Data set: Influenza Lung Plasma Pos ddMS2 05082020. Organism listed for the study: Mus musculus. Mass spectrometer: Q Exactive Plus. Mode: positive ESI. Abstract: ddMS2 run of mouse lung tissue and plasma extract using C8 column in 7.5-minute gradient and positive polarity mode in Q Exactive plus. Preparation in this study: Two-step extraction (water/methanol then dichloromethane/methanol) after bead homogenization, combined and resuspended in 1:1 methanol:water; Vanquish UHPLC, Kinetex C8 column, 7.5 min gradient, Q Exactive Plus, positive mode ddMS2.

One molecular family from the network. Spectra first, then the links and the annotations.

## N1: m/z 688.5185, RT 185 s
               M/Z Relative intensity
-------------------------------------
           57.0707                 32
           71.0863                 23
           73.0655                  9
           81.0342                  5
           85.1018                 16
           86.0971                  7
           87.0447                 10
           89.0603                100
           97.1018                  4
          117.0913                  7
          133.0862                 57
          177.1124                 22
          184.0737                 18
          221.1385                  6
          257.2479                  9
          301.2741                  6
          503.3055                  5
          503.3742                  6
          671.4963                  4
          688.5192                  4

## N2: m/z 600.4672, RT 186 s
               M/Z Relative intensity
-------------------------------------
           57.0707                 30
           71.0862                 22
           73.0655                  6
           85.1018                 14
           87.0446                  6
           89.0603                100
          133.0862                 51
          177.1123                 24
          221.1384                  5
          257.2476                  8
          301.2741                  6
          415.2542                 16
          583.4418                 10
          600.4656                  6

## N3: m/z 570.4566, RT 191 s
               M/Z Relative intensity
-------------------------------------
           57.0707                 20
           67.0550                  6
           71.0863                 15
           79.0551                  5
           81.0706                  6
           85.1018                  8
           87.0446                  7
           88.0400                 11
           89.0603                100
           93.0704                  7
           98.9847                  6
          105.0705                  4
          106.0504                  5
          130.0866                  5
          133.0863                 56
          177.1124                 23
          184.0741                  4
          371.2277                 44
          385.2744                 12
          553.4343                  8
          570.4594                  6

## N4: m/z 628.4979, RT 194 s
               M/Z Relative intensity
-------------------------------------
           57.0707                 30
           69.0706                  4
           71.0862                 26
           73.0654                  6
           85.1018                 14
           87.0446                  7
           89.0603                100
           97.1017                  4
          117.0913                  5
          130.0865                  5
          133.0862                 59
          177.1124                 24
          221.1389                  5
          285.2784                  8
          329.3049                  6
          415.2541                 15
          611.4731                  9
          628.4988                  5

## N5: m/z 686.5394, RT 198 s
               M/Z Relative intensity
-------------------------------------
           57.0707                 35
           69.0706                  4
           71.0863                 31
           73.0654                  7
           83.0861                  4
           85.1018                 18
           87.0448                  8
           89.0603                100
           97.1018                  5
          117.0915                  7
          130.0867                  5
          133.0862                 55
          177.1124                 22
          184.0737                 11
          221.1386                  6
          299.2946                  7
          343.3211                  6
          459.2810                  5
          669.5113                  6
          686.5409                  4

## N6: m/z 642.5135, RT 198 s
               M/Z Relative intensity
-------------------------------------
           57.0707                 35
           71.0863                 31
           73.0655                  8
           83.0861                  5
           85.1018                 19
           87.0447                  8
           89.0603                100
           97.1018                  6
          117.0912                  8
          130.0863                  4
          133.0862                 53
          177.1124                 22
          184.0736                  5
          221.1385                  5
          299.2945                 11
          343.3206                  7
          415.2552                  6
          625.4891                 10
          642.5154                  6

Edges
N4 - N2: 28.0308 (+C2H4)
N6 - N2: 42.0464 (+C3H6)
N1 - N2: 88.0513 (+C4H8O2)
N4 - N3: 58.0413 (+C3H6O)
N5 - N6: 44.0258 (+C2H4O)

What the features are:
N2: Putatively Polidocanol (C30H62O10, [M+NH4]+): CCCCCCCCCCCCOCCOCCOCCOCCOCCOCCOCCOCCOCCO Branching and double-bond position are not determined by this spectrum. (Organic oxygen compounds / Organooxygen compounds)
N4: The ion is C32H70NO10+. Class: Organooxygen compounds.
N6: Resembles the [M+NH4]+ spectrum of Polidocanol (CCCCCCCCCCCCOCCOCCOCCOCCOCCOCCOCCOCCOCCO, m/z 600.4681); the precursor differs by +C3H6. That gives C33H68O10 ([M+NH4]+). Most simply C3H6 more (longer chain), position undetermined.
N1: The ion is C34H74NO12+. Class: Organooxygen compounds. (p = 0.99)
N3: Best ion formula, uncertain: C29H64NO9+.
N5: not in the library; C35H76NO11+, related to N6 by +C2H4O.
